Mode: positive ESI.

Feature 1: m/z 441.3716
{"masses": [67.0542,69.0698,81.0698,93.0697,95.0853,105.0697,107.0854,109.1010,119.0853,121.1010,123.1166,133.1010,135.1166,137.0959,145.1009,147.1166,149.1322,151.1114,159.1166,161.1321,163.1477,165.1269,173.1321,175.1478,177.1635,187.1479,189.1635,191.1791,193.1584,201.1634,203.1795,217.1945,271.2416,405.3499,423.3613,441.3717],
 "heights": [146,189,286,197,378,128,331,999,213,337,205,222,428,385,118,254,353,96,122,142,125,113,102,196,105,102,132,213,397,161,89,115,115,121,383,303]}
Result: Ion C30H49O2+, likely [M+H]+ of C30H48O2; structure open. Class: Prenol lipids. Confidence 0.70. Retention time: 9.5 min.
Assigned peaks: 67.0542 C5H7+ | 69.0698 C5H9+ | 81.0698 C6H9+ | 93.0697 C7H9+ | 95.0853 C7H11+ | 105.0697 C8H9+ | 107.0854 C8H11+ | 109.1010 C8H13+ | 119.0853 C9H11+ | 121.1010 C9H13+ | 123.1166 C9H15+ | 133.1010 C10H13+ | 135.1166 C10H15+ | 137.0959 C9H13O+ | 145.1009 C11H13+ | 147.1166 C11H15+ | 149.1322 C11H17+ | 151.1114 C10H15O+ | 159.1166 C12H15+ | 161.1321 C12H17+ | 163.1477 C12H19+ | 165.1269 C11H17O+ | 173.1321 C13H17+ | 175.1478 C13H19+ | 177.1635 C13H21+ | 187.1479 C14H19+ | 189.1635 C14H21+ | 191.1791 C14H23+ | 193.1584 C13H21O+ | 201.1634 C15H21+ | 203.1795 C15H23+ | 217.1945 C16H25+ | 271.2416 C20H31+ loss of C10H18O2 | 405.3499 C30H45+ loss of 2 H2O | 423.3613 C30H47O+ loss of H2O | 441.3717 C30H49O2+ (precursor)

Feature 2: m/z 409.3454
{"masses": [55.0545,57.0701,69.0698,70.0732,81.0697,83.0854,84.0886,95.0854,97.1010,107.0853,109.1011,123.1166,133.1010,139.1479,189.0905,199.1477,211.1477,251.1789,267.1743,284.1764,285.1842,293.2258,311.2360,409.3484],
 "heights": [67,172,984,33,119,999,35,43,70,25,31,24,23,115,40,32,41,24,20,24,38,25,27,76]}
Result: The ion is C29H45O+. Class: Steroids and steroid derivatives. Confidence 0.92. Retention time: 9.1 min.
Assigned peaks: 55.0545 C4H7+ | 57.0701 C4H9+ | 69.0698 C5H9+ | 81.0697 C6H9+ | 83.0854 C6H11+ | 95.0854 C7H11+ | 97.1010 C7H13+ | 139.1479 C10H19+ | 211.1477 C16H19+ loss of C13H26O | 409.3484 C29H45O+ (precursor)

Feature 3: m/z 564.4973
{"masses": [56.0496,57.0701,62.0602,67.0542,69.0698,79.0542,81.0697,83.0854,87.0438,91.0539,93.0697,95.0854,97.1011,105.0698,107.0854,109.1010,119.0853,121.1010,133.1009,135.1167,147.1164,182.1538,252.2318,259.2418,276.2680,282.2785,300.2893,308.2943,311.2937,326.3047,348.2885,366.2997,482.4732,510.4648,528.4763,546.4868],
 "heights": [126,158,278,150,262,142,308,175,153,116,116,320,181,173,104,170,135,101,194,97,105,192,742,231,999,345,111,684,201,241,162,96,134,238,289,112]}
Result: The ion is C35H66NO4+. Confidence 1.00. Retention time: 9.5 min.
Assigned peaks: 56.0496 C3H6N+ | 57.0701 C4H9+ | 62.0602 C2H8NO+ | 67.0542 C5H7+ | 69.0698 C5H9+ | 79.0542 C6H7+ | 81.0697 C6H9+ | 83.0854 C6H11+ | 87.0438 C4H7O2+ | 91.0539 C7H7+ | 93.0697 C7H9+ | 95.0854 C7H11+ | 97.1011 C7H13+ | 105.0698 C8H9+ | 107.0854 C8H11+ | 109.1010 C8H13+ | 119.0853 C9H11+ | 121.1010 C9H13+ | 133.1009 C10H13+ | 135.1167 C10H15+ | 147.1164 C11H15+ | 182.1538 C11H20NO+ | 252.2318 C16H30NO+ | 259.2418 C19H31+ | 276.2680 C19H34N+ | 282.2785 C18H36NO+ | 300.2893 C18H38NO2+ | 308.2943 C20H38NO+ | 311.2937 C20H39O2+ | 326.3047 C20H40NO2+ | 348.2885 C22H38NO2+ | 366.2997 C22H40NO3+ loss of C13H26O | 510.4648 C35H60NO+ loss of 3 H2O | 528.4763 C35H62NO2+ loss of 2 H2O | 546.4868 C35H64NO3+ loss of H2O

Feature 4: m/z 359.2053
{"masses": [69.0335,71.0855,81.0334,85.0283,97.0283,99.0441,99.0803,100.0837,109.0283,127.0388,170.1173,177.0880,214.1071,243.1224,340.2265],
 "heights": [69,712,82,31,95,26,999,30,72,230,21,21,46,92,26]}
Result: Level 4: C18H31O7+. Retention time: 9.0 min.
Assigned peaks: 69.0335 C4H5O+ | 71.0855 C5H11+ | 81.0334 C5H5O+ | 97.0283 C5H5O2+ | 99.0803 C6H11O+ | 109.0283 C6H5O2+ | 127.0388 C6H7O3+ | 243.1224 C12H19O5+ loss of C6H12O2

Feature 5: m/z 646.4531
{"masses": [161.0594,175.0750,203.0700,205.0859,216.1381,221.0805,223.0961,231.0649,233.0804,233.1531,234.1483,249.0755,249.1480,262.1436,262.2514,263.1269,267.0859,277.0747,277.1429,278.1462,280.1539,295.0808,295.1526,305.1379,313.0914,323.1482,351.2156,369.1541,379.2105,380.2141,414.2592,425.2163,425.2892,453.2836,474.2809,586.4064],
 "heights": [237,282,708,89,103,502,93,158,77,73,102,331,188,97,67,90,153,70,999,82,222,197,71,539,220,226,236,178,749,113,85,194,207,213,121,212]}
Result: No annotation. Retention time: 9.2 min.

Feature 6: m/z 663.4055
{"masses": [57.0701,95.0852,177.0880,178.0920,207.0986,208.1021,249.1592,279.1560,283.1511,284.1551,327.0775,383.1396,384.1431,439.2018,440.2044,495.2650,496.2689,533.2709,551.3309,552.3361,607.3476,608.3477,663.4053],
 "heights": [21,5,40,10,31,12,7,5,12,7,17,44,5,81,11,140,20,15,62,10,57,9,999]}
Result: Unassigned. Retention time: 9.3 min.

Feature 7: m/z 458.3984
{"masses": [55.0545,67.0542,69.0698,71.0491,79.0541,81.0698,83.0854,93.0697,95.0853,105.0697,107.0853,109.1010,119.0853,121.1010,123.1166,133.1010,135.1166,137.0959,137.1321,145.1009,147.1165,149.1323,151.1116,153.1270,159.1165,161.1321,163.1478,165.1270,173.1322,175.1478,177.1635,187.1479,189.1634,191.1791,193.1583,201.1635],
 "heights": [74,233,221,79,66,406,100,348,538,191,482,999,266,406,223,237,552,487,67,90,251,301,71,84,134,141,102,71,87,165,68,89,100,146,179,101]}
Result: Ion C30H52NO2+, likely [M+NH4]+ of C30H48O2; structure open. Confidence 0.93. Retention time: 9.5 min.
Assigned peaks: 55.0545 C4H7+ | 67.0542 C5H7+ | 69.0698 C5H9+ | 71.0491 C4H7O+ | 79.0541 C6H7+ | 81.0698 C6H9+ | 83.0854 C6H11+ | 93.0697 C7H9+ | 95.0853 C7H11+ | 105.0697 C8H9+ | 107.0853 C8H11+ | 109.1010 C8H13+ | 119.0853 C9H11+ | 121.1010 C9H13+ | 123.1166 C9H15+ | 133.1010 C10H13+ | 135.1166 C10H15+ | 137.0959 C9H13O+ | 137.1321 C10H17+ | 145.1009 C11H13+ | 147.1165 C11H15+ | 149.1323 C11H17+ | 151.1116 C10H15O+ | 153.1270 C10H17O+ | 159.1165 C12H15+ | 161.1321 C12H17+ | 163.1478 C12H19+ | 165.1270 C11H17O+ | 173.1322 C13H17+ | 175.1478 C13H19+ | 177.1635 C13H21+ | 187.1479 C14H19+ | 189.1634 C14H21+ | 191.1791 C14H23+ | 193.1583 C13H21O+ | 201.1635 C15H21+

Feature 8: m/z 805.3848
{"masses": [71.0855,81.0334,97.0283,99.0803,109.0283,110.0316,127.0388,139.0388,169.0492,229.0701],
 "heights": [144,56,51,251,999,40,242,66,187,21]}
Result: The ion is C38H61O18+. Confidence 0.97. Retention time: 8.9 min.
Assigned peaks: 71.0855 C5H11+ | 81.0334 C5H5O+ | 97.0283 C5H5O2+ | 99.0803 C6H11O+ | 109.0283 C6H5O2+ | 127.0388 C6H7O3+ | 139.0388 C7H7O3+ | 169.0492 C8H9O4+

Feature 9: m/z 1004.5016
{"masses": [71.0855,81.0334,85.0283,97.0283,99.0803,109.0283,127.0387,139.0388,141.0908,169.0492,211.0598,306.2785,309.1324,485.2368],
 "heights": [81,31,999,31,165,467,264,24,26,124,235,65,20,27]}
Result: Ion C48H78NO21+, likely [M+NH4]+ of C48H74O21; structure open. Confidence 0.95. Retention time: 8.7 min.
Assigned peaks: 71.0855 C5H11+ | 85.0283 C4H5O2+ | 99.0803 C6H11O+ | 109.0283 C6H5O2+ | 127.0387 C6H7O3+ | 169.0492 C8H9O4+ | 211.0598 C10H11O5+ | 306.2785 C20H36NO+

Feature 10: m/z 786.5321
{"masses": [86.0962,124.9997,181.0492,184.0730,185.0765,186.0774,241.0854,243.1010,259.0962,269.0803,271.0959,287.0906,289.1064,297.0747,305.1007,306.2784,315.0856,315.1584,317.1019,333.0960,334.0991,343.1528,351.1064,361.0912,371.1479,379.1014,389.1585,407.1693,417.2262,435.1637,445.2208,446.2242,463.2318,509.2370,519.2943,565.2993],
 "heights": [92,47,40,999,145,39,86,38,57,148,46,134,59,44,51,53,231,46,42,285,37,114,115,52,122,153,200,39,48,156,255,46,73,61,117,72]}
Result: Unassigned. Retention time: 9.8 min.

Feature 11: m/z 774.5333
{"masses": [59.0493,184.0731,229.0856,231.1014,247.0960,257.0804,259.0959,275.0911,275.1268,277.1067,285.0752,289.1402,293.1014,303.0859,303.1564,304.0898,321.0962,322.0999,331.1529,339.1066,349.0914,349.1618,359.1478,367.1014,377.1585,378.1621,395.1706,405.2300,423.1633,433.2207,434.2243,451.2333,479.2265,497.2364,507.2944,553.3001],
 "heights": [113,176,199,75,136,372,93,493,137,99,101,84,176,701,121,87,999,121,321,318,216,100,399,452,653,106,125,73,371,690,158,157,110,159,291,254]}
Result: No confident match or formula. Retention time: 9.6 min.

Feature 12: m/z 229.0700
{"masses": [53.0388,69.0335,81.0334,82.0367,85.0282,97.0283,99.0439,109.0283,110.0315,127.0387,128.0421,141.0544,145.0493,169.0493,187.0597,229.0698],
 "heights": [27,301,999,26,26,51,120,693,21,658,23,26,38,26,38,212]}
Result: The ion is C10H13O6+. Confidence 1.00. Retention time: 8.5 min.
Assigned peaks: 69.0335 C4H5O+ loss of C6H8O5 | 81.0334 C5H5O+ loss of C5H8O5 | 97.0283 C5H5O2+ loss of C5H8O4 | 99.0439 C5H7O2+ loss of C5H6O4 | 109.0283 C6H5O2+ loss of C4H8O4 | 127.0387 C6H7O3+ loss of C4H6O3 | 229.0698 C10H13O6+ (precursor)

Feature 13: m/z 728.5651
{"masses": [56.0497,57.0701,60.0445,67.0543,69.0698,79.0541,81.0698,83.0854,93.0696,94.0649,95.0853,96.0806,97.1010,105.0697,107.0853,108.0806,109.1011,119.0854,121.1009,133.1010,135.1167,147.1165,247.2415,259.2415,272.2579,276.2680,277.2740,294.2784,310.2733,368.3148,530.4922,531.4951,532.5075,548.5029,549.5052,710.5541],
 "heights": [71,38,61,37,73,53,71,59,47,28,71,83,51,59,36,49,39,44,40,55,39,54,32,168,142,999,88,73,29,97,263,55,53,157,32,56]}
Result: [M+H]+ of HexCer 35:2;O3, C41H77NO9. Confidence 0.94. Retention time: 9.7 min.
Assigned peaks: 56.0497 C3H6N+ | 60.0445 C2H6NO+ | 69.0698 C5H9+ | 79.0541 C6H7+ | 81.0698 C6H9+ | 83.0854 C6H11+ | 93.0696 C7H9+ | 95.0853 C7H11+ | 96.0806 C6H10N+ | 97.1010 C7H13+ | 105.0697 C8H9+ | 108.0806 C7H10N+ | 119.0854 C9H11+ | 133.1010 C10H13+ | 147.1165 C11H15+ | 259.2415 C19H31+ | 272.2579 C16H34NO2+ | 276.2680 C19H34N+ | 294.2784 C19H36NO+ | 368.3148 C22H42NO3+ | 530.4922 C35H64NO2+ loss of C6H14O7 | 532.5075 C35H66NO2+ loss of C6H12O7 | 548.5029 C35H66NO3+ loss of C6H12O6 | 710.5541 C41H76NO8+ loss of H2O

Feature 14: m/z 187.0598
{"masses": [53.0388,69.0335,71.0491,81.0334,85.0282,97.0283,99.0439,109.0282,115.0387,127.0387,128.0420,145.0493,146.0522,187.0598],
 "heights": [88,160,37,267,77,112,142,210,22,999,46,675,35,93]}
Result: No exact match. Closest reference: N-acetylglucosamine, CC(O)=NC1C(O)OC(CO)C(O)C1O ([M+H-2H2O]+ 186.0761), shifted by +0.9840 (+O -HN). That gives C8H11O5+. The link is tentative. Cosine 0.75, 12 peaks. Retention time: 8.5 min.
Assigned peaks: 53.0388 C4H5+ loss of C4H6O5 | 69.0335 C4H5O+ loss of C4H6O4 | 81.0334 C5H5O+ loss of C3H6O4 | 85.0282 C4H5O2+ loss of C4H6O3 | 97.0283 C5H5O2+ loss of C3H6O3 | 99.0439 C5H7O2+ loss of C3H4O3 | 109.0282 C6H5O2+ loss of C2H6O3 | 127.0387 C6H7O3+ loss of C2H4O2 | 145.0493 C6H9O4+ loss of C2H2O | 187.0598 C8H11O5+ (precursor)

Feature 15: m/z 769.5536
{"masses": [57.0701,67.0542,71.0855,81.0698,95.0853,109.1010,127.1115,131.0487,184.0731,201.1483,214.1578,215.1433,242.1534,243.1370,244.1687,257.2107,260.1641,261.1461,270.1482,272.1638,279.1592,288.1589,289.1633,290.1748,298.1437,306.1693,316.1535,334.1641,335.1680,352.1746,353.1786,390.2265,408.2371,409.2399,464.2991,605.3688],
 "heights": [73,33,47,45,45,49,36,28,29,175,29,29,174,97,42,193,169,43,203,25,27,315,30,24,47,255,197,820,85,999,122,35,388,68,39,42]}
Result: Not annotated. Retention time: 9.6 min.

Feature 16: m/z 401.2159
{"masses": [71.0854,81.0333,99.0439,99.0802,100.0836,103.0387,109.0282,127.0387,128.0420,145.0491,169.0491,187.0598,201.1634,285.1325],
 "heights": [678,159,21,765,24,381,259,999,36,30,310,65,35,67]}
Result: Tentative composition C20H33O8+. Confidence 0.50. Retention time: 8.5 min.
Assigned peaks: 71.0854 C5H11+ | 81.0333 C5H5O+ | 99.0802 C6H11O+ | 103.0387 C4H7O3+ | 109.0282 C6H5O2+ | 127.0387 C6H7O3+ | 169.0491 C8H9O4+ | 187.0598 C8H11O5+ | 285.1325 C14H21O6+ loss of C6H12O2

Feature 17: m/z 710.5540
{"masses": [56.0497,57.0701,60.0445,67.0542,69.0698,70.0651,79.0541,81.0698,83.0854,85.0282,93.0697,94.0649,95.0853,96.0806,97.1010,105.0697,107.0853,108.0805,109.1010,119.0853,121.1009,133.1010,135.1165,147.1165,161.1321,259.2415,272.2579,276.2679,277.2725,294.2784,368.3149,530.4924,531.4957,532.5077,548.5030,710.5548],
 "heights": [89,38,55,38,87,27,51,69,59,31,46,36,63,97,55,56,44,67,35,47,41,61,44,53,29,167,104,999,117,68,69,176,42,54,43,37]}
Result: The ion is C41H76NO8+. Class: Sphingolipids. Confidence 1.00. Retention time: 9.6 min.
Assigned peaks: 56.0497 C3H6N+ | 60.0445 C2H6NO+ | 69.0698 C5H9+ | 79.0541 C6H7+ | 81.0698 C6H9+ | 83.0854 C6H11+ | 93.0697 C7H9+ | 95.0853 C7H11+ | 96.0806 C6H10N+ | 97.1010 C7H13+ | 105.0697 C8H9+ | 107.0853 C8H11+ | 108.0805 C7H10N+ | 119.0853 C9H11+ | 121.1009 C9H13+ | 133.1010 C10H13+ | 135.1165 C10H15+ | 147.1165 C11H15+ | 259.2415 C19H31+ | 272.2579 C16H34NO2+ | 276.2679 C19H34N+ | 294.2784 C19H36NO+ | 368.3149 C22H42NO3+ | 530.4924 C35H64NO2+ loss of C6H12O6 | 532.5077 C35H66NO2+ loss of C6H10O6 | 548.5030 C35H66NO3+ loss of C6H10O5 | 710.5548 C41H76NO8+ (precursor)

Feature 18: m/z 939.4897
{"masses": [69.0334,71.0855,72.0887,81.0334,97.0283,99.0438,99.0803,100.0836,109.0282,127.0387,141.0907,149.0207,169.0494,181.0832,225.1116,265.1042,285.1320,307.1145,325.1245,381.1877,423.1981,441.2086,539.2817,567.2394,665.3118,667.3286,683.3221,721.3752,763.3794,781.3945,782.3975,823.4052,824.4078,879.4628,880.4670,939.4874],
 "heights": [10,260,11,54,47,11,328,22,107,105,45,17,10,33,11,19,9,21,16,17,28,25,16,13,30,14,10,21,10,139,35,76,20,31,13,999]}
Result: Ion C46H76NaO18+, likely [M+Na]+ of C46H76O18; structure open. Confidence 0.91. Retention time: 9.1 min.
Assigned peaks: 71.0855 C5H11+ | 81.0334 C5H5O+ | 97.0283 C5H5O2+ | 99.0803 C6H11O+ | 109.0282 C6H5O2+ | 127.0387 C6H7O3+ | 141.0907 C8H13O2+ | 149.0207 C6H6NaO3+ | 181.0832 C8H14NaO3+ | 265.1042 C12H18NaO5+ | 307.1145 C14H20NaO6+ | 325.1245 C14H22NaO7+ | 381.1877 C18H30NaO7+ | 423.1981 C20H32NaO8+ | 441.2086 C20H34NaO9+ | 539.2817 C26H44NaO10+ | 665.3118 C32H50NaO13+ | 667.3286 C32H52NaO13+ | 721.3752 C36H58NaO13+ | 781.3945 C38H62NaO15+ loss of C8H14O3 | 823.4052 C40H64NaO16+ loss of C6H12O2 | 939.4874 C46H76NaO18+ (precursor)

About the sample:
Source: Alternaria
Mass spectrometer: Q Exactive
Preparation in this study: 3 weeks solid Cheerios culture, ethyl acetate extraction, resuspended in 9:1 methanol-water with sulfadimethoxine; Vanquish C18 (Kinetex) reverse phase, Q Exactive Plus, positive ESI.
Run details: extract: ethyl acetate; time: 3 weeks; material: fungal culture extract; method: C18 reverse phase, positive ESI, Q Exactive
Title: Chemical and Genetic Fungal Diversity
